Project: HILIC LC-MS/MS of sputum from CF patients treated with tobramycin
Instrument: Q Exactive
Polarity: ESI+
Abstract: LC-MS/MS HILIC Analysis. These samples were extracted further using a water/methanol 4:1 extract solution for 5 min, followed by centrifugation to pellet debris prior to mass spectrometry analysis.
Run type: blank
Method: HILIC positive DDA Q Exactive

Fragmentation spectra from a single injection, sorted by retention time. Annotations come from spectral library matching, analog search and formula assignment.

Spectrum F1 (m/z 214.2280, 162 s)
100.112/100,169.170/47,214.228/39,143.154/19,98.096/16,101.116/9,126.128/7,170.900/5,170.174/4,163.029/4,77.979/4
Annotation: Likely formula C12H27N3 ([M+H]+, ion C12H28N3+). (p = 0.98).
Peak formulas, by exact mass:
98.096: C6H12N+
100.112: C6H14N+
126.128: C8H16N+ (loss of C4H12N2)
143.154: C8H19N2+ (loss of C4H9N)
169.170: C10H21N2+ (loss of C2H7N)
214.228: C12H28N3+ precursor

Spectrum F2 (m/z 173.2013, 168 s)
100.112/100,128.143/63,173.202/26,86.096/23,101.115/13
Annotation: Likely formula C10H24N2 ([M+H]+, ion C10H25N2+). Likely class: Organonitrogen compounds. (p = 0.97).
Candidates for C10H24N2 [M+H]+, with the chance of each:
1-N,1-N,3-N-triethylbutane-1,3-diamine, CCNC(C)CCN(CC)CC, p=0.14
something else, p=0.86
Peak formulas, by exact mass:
86.096: C5H12N+ (loss of C5H13N)
100.112: C6H14N+ (loss of C4H11N)
128.143: C8H18N+ (loss of C2H7N)
173.202: C10H25N2+ precursor

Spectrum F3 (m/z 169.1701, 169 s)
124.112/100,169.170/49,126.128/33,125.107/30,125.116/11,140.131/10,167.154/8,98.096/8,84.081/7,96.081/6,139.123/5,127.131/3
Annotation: Likely formula C10H20N2 ([M+H]+, ion C10H21N2+). (p = 0.91).
Peak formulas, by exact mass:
84.081: C5H10N+ (loss of C5H11N)
96.081: C6H10N+ (loss of C4H11N)
98.096: C6H12N+ (loss of C4H9N)
124.112: C8H14N+ (loss of C2H7N)
125.107: C7H13N2+ (loss of C3H8)
126.128: C8H16N+ (loss of C2H5N)
139.123: C8H15N2+ (loss of C2H6)
169.170: C10H21N2+ precursor

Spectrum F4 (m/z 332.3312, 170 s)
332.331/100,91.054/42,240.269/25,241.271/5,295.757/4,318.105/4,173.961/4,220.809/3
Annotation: Benzyl-dimethyl-tetradecylammonium, CCCCCCCCCCCCCC[N+](C)(C)Cc1ccccc1 or a close isomer (C23H42N, [M]+). Likely class: Benzene and substituted derivatives. (p = 0.94).
Candidates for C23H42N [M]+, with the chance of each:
Benzyl-dimethyl-tetradecylammonium, CCCCCCCCCCCCCC[N+](C)(C)Cc1ccccc1, p=0.94
something else, p=0.06
Peak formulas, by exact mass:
91.054: C7H7+
240.269: C16H34N+ (loss of C7H8)
332.331: C23H42N+ precursor

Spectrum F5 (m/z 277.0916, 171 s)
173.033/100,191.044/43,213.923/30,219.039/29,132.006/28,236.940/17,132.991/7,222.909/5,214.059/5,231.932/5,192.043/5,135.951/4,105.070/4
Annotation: No confident match or formula.

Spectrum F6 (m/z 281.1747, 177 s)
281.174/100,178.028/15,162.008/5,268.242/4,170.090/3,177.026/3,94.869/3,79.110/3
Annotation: No confident match or formula.

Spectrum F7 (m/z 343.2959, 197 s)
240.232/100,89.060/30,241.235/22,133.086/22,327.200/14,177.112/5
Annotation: Ion formula C19H39N2O3+; adduct and structure open. Likely class: Carboxylic acids and derivatives. (p = 1.00).
Peak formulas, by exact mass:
240.232: C15H30NO+

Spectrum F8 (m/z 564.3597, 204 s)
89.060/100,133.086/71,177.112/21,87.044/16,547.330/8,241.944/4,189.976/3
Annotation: C24H50O13, [M+NH4]+: dodecaethylene glycol or an isomer (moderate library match). OCCOCCOCCOCCOCCOCCOCCOCCOCCOCCOCCOCCO. Compound class: Organic oxygen compounds / Organooxygen compounds.
Peak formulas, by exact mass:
87.044: C4H7O2+
89.060: C4H9O2+
133.086: C6H13O3+
177.112: C8H17O4+

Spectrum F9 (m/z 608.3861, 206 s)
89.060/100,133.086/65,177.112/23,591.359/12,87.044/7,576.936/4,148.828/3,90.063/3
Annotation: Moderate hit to HO-PEG13-OH, OCCOCCOCCOCCOCCOCCOCCOCCOCCOCCOCCOCCOCCO; C26H54O14 as [M+NH4]+. The formula is firmer than the structure.
Peak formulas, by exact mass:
87.044: C4H7O2+
89.060: C4H9O2+
133.086: C6H13O3+
177.112: C8H17O4+

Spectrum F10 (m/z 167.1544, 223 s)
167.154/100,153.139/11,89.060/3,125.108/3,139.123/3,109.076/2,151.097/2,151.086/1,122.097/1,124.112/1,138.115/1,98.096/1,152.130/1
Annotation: Ion formula C10H19N2+; adduct and structure open. (p = 0.94).
Peak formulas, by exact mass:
98.096: C6H12N+ (loss of C4H7N)
109.076: C6H9N2+ (loss of C4H10)
122.097: C8H12N+ (loss of C2H7N)
124.112: C8H14N+ (loss of C2H5N)
125.108: C7H13N2+ (loss of C3H6)
139.123: C8H15N2+ (loss of C2H4)
153.139: C9H17N2+ (loss of CH2)
167.154: C10H19N2+ precursor

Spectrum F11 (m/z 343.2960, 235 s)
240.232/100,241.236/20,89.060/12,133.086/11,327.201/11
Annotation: Ion formula C19H39N2O3+; adduct and structure open. Likely class: Carboxylic acids and derivatives. (p = 1.00).
Peak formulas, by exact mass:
240.232: C15H30NO+

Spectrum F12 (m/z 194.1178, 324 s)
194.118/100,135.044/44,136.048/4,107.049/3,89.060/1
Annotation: Ion formula C11H16NO2+; adduct and structure open. (p = 0.99).
Peak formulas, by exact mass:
107.049: C7H7O+ (loss of C4H9NO)
135.044: C8H7O2+ (loss of C3H9N)
194.118: C11H16NO2+ precursor

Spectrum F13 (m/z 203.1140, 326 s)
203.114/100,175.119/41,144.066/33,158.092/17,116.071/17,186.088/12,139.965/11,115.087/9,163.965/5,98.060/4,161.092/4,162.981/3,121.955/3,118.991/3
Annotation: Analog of Arg-C5:0 (CCCCC(=O)NC(CCCNC(=N)N)C(=O)O); mass difference -56.0626, -C4H8. Ion C7H15N4O3+, neutral C7H14N4O3. The scaffold is a hypothesis.
Peak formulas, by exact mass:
98.060: C5H8NO+
115.087: C5H11N2O+ (loss of C2H4N2O2)
116.071: C5H10NO2+ (loss of C2H5N3O)
144.066: C6H10NO3+ (loss of CH5N3)
158.092: C6H12N3O2+ (loss of CH3NO)
175.119: C6H15N4O2+ (loss of CO)
186.088: C7H12N3O3+ (loss of NH3)
203.114: C7H15N4O3+ precursor

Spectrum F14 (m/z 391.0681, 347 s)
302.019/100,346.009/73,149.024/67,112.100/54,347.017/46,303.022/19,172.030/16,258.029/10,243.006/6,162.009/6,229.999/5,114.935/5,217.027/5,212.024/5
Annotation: No annotation.

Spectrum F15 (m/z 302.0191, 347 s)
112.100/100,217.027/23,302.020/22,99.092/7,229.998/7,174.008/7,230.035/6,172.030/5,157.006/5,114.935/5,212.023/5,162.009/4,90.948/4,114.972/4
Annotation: No annotation.

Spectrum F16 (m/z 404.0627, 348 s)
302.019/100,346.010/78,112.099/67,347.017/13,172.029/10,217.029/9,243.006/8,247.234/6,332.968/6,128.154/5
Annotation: No annotation.

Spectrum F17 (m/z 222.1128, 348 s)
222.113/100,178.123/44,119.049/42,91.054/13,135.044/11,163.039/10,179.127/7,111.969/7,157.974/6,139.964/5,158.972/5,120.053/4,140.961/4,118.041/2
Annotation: Ion formula C12H16NO3+; adduct and structure open. (p = 1.00).
Peak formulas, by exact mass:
91.054: C7H7+
119.049: C8H7O+
135.044: C8H7O2+ (loss of C4H9NO)
163.039: C9H7O3+ (loss of C3H9N)
178.123: C11H16NO+ (loss of CO2)
222.113: C12H16NO3+ precursor

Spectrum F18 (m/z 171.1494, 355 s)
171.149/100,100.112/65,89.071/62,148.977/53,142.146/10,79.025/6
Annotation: Likely formula C9H18N2O ([M+H]+, ion C9H19N2O+). (p = 0.93).
Candidates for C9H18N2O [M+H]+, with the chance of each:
2-amino-N-cyclohexylpropanamide, CC(N)C(=O)NC1CCCCC1, p=0.10
1-Cyclohexyl-3-ethylurea, CCNC(=O)NC1CCCCC1, p=0.06
something else, p=0.84
Peak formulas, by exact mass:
89.071: C3H9N2O+ (loss of C6H10)
100.112: C6H14N+ (loss of C3H5NO)
171.149: C9H19N2O+ precursor

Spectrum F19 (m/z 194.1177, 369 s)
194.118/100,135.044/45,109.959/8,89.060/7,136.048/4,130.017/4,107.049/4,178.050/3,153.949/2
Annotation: Ion formula C11H16NO2+; adduct and structure open. (p = 0.99).
Peak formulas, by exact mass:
107.049: C7H7O+ (loss of C4H9NO)
135.044: C8H7O2+ (loss of C3H9N)
194.118: C11H16NO2+ precursor

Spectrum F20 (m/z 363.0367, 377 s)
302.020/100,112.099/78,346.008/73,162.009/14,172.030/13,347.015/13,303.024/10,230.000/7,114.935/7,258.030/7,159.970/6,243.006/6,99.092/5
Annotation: No annotation.

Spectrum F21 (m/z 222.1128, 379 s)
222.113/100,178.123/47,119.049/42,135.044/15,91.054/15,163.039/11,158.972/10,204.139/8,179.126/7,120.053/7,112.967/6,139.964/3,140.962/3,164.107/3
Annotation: Ion formula C12H16NO3+; adduct and structure open. (p = 1.00).
Peak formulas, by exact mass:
91.054: C7H7+
119.049: C8H7O+
135.044: C8H7O2+ (loss of C4H9NO)
163.039: C9H7O3+ (loss of C3H9N)
164.107: C10H14NO+ (loss of C2H2O2)
178.123: C11H16NO+ (loss of CO2)
222.113: C12H16NO3+ precursor

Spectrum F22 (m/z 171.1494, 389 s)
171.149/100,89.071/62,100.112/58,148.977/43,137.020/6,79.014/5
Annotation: Likely formula C9H18N2O ([M+H]+, ion C9H19N2O+). (p = 0.94).
Candidates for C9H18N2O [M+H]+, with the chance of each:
1-Cyclohexyl-3-ethylurea, CCNC(=O)NC1CCCCC1, p=0.10
2-amino-N-cyclohexylpropanamide, CC(N)C(=O)NC1CCCCC1, p=0.05
something else, p=0.85
Peak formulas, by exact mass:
89.071: C3H9N2O+ (loss of C6H10)
100.112: C6H14N+ (loss of C3H5NO)
171.149: C9H19N2O+ precursor

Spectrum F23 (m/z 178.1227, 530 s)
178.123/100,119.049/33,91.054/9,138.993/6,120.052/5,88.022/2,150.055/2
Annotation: Ion formula C11H16NO+; adduct and structure open. (p = 1.00).
Peak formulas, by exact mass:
91.054: C7H7+ (loss of C4H9NO)
119.049: C8H7O+ (loss of C3H9N)
178.123: C11H16NO+ precursor

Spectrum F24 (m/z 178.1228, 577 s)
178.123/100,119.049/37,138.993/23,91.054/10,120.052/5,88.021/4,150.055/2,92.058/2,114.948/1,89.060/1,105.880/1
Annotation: Ion formula C11H16NO+; adduct and structure open. (p = 0.94).
Peak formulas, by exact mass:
91.054: C7H7+ (loss of C4H9NO)
119.049: C8H7O+ (loss of C3H9N)
178.123: C11H16NO+ precursor

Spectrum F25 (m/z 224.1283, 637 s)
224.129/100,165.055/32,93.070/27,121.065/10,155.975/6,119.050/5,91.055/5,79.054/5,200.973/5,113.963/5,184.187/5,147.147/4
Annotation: Ion formula C12H18NO3+; adduct and structure open. (p = 1.00).
Peak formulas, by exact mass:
79.054: C6H7+
91.055: C7H7+
93.070: C7H9+
119.050: C8H7O+
121.065: C8H9O+
165.055: C9H9O3+ (loss of C3H9N)
224.129: C12H18NO3+ precursor

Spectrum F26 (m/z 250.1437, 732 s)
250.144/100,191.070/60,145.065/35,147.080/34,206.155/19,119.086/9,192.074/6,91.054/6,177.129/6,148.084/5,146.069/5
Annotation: Ion formula C14H20NO3+; adduct and structure open. (p = 0.99).
Peak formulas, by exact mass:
91.054: C7H7+
119.086: C9H11+
145.065: C10H9O+
147.080: C10H11O+
191.070: C11H11O3+ (loss of C3H9N)
206.155: C13H20NO+ (loss of CO2)
250.144: C14H20NO3+ precursor

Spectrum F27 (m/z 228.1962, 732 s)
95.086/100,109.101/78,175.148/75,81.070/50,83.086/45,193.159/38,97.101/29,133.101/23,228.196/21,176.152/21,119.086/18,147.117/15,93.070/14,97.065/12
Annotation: Ion formula C13H26NO2+; adduct and structure open. Likely class: Fatty Acyls. (p = 1.00).
Peak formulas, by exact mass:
81.070: C6H9+
83.086: C6H11+
93.070: C7H9+
95.086: C7H11+
97.065: C6H9O+
97.101: C7H13+
109.101: C8H13+
119.086: C9H11+
133.101: C10H13+ (loss of C3H13NO2)
147.117: C11H15+ (loss of C2H11NO2)
175.148: C13H19+ (loss of 2 H2O + NH3)
193.159: C13H21O+ (loss of H2O + NH3)
228.196: C13H26NO2+ precursor

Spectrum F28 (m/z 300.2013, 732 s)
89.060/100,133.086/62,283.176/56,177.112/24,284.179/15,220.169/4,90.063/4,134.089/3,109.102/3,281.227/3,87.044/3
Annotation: Hexaethylene glycol, OCCOCCOCCOCCOCCOCCO or a close isomer (C12H26O7, [M+NH4]+). Likely class: Organooxygen compounds. (p = 0.93).
Candidates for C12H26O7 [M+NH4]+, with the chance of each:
Hexaethylene glycol, OCCOCCOCCOCCOCCOCCO, p=0.46
something else, p=0.54
Peak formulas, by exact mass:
89.060: C4H9O2+
133.086: C6H13O3+
283.176: C12H27O7+ (loss of NH3)

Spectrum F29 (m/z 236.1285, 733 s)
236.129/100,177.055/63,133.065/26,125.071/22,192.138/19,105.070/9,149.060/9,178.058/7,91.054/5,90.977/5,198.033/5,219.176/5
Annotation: Ion formula C13H18NO3+; adduct and structure open. (p = 1.00).
Peak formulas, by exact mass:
91.054: C7H7+
105.070: C8H9+
133.065: C9H9O+
149.060: C9H9O2+ (loss of C4H9NO)
177.055: C10H9O3+ (loss of C3H9N)
192.138: C12H18NO+ (loss of CO2)
236.129: C13H18NO3+ precursor

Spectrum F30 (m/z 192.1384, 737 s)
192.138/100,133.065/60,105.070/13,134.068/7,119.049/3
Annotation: Ion formula C12H18NO+; adduct and structure open. (p = 1.00).
Candidates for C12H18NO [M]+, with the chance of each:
trimethyl-[2-(4-methylphenyl)-2-oxoethyl]azanium, Cc1ccc(C(=O)C[N+](C)(C)C)cc1, p=0.28
something else, p=0.72
Peak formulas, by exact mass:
105.070: C8H9+ (loss of C4H9NO)
119.049: C8H7O+ (loss of C4H11N)
133.065: C9H9O+ (loss of C3H9N)
192.138: C12H18NO+ precursor

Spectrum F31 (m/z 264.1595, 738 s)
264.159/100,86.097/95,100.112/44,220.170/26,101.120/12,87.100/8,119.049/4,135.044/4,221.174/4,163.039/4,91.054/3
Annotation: Ion formula probably C15H22NO3+. (p = 0.60).
Peak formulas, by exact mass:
86.097: C5H12N+
100.112: C6H14N+
119.049: C8H7O+
135.044: C8H7O2+
220.170: C14H22NO+ (loss of CO2)
264.159: C15H22NO3+ precursor

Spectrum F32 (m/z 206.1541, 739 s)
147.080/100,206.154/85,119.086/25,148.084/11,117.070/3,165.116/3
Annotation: Ion formula C13H20NO+; adduct and structure open. (p = 1.00).
Candidates, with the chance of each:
CC(=O)c1ccc(CC[N+](C)(C)C)cc1 as [M]+ (in silico), p=0.13
CCCNC1CCc2c(O)cccc2C1 as [M+H]+, p=0.13
something else, p=0.74
Peak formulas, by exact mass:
119.086: C9H11+ (loss of C4H9NO)
147.080: C10H11O+ (loss of C3H9N)
206.154: C13H20NO+ precursor

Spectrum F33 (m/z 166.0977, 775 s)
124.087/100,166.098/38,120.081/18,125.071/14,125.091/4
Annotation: Likely formula C8H11N3O ([M+H]+, ion C8H12N3O+). (p = 0.85).
Peak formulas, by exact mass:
124.087: C6H10N3+ (loss of C2H2O)
125.071: C6H9N2O+ (loss of C2H3N)
166.098: C8H12N3O+ precursor
